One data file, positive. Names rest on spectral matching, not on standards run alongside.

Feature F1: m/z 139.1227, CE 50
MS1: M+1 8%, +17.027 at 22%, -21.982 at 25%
42.0339	3	C2H4N+
70.0650	5	C4H8N+
92.1101	6
97.0766	3	C5H9N2+
98.0962	8	C6H12N+
111.0913	11	C6H11N2+
121.0391	5
124.0993	4
139.1229	100	precursor
Call: Ion formula C8H15N2+; adduct and structure open. (p = 0.99). It comes off at 10.2 min.

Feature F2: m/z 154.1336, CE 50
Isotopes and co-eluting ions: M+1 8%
60.0807	19	C3H10N+
68.0493	6	C4H6N+
95.0602	100	C5H7N2+
154.1337	59	precursor
Call: Ion formula C8H16N3+; adduct and structure open. May be an in-source fragment. (p = 1.00). It comes off at 10.2 min.

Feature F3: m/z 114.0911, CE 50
43.0177	4	C2H3O+
44.0494	100	C2H6N+
72.0805	19	C4H10N+
86.0601	5	C4H8NO+
86.0713	10
97.0841	4
114.0909	18	precursor
Call: Ion formula C6H12NO+; adduct and structure open. (p = 0.97). It comes off at 10.2 min.

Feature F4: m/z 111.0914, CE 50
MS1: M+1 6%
42.0339	1	C2H4N+
43.0541	1	C3H7+
70.0650	21	C4H8N+
111.0916	100	precursor
Call: Ion formula C6H11N2+; adduct and structure open. (p = 0.97). It comes off at 10.2 min.

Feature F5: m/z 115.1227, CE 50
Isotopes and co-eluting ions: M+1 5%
44.0494	6	C2H6N+
55.0541	25	C4H7+
70.0652	6	C4H8N+
72.0807	100	C4H10N+
115.1230	6	precursor
Call: C6H15N2+; most likely C6H14N2 as [M+H]+. No structure assigned. (p = 0.74). It comes off at 10.2 min.
Chance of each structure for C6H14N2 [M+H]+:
2,4,5-trimethylimidazolidine, CC1NC(C)C(C)N1 (5%)
2-methyl-1,3-diazepane, CC1NCCCCN1 (4%)
N'-ethenylbutane-1,4-diamine, C=CNCCCCN (4%)
2-(aziridin-1-yl)-2-methylpropan-1-amine, CC(C)(CN)N1CC1 (3%)
other (84%)

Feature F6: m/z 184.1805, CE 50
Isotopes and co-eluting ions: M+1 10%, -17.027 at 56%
72.0806	100	C4H10N+
86.0964	85	C5H12N+
94.1235	18
98.0964	22	C6H12N+
98.9837	25
113.1080	54	C6H13N2+
125.0000	83
Call: Ion formula C10H22N3+; adduct and structure open. (p = 0.99). It comes off at 10.2 min.

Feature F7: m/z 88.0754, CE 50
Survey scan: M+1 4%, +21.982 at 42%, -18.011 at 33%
42.0338	24	C2H4N+
43.0178	53	C2H3O+
70.0285	14
70.0650	67	C4H8N+
75.0372	12
88.0756	100	precursor
Call: Ion formula C4H10NO+; adduct and structure open. May be an in-source fragment. (p = 1.00). It comes off at 10.2 min.

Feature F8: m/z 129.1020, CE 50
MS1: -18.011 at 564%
40.9139	4
83.0603	10	C4H7N2+
84.0810	6	C5H10N+
102.9719	4
112.0995	58
125.8774	4
129.1021	100	precursor
Call: Ion formula C6H13N2O+; adduct and structure open. (p = 1.00). It comes off at 10.3 min.
Chance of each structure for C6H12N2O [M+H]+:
CCC1=NCCCN1O (7%)
1-ethyl-3-hydroxy-2-methyl-2H-imidazole, CCN1C=CN(O)C1C (6%)
1-oxido-4-aza-1-azoniabicyclo[2.2.2]octane, [O-][N+]12CCN(CC1)CC2 (5%)
CCN1CCCC1=NO (in silico) (5%)
other (77%)

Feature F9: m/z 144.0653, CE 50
42.9640	15
43.0178	14	C2H3O+
58.0650	16	C3H8N+
69.9502	16
72.0806	100	C4H10N+
126.0547	24	C6H8NO2+
144.0657	59	precursor
Call: Ion formula C6H10NO3+; adduct and structure open. May be an in-source fragment. (p = 0.99). It comes off at 10.3 min.

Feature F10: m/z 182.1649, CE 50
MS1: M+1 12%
70.0652	22	C4H8N+
111.0914	28	C6H11N2+
122.0957	24	C8H12N+
139.1228	100	C8H15N2+
Call: Ion formula C10H20N3+; adduct and structure open. (p = 1.00). It comes off at 10.3 min.

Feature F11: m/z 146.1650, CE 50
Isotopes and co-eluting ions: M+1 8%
58.0650	9	C3H8N+
72.0807	100	C4H10N+
75.0918	5	C3H11N2+
84.0806	7
112.1119	20
129.1383	10	C7H17N2+
146.1649	10	precursor
Call: C7H19N3, seen as [M+H]+. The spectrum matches spermidine, C(N)CCNCCCCN (MSI level 2). Compound class: Organic nitrogen compounds / Organonitrogen compounds. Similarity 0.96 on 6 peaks. It comes off at 10.3 min.

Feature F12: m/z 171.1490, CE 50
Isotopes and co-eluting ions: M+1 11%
46.0652	100	C2H8N+
47.0265	24
55.0544	31	C4H7+
59.0890	22
72.0446	74	C3H6NO+
82.9609	22
89.0710	63	C3H9N2O+
135.0904	26
171.1489	32	precursor
Call: C9H19N2O+; most likely C9H18N2O as [M+H]+. No structure assigned. Class: Organic carbonic acids and derivatives. (p = 0.96). It comes off at 10.3 min.
Chance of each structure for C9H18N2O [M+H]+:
3-Cyclohexyl-1,1-dimethylurea, CN(C)C(=O)NC1CCCCC1 (30%)
other (70%)

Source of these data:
Organism or sample type: Homo sapiens (uninfected)
MS platform: Thermo Orbitrap Exploris 240
Run details: treatment: vehicle (DMSO); time: 12 h; material: red blood cells; health: uninfected; chromatography: HILIC; Atlantis Premier BEH Z-HILIC (100 x 2.1mm, 1.7um)
Title: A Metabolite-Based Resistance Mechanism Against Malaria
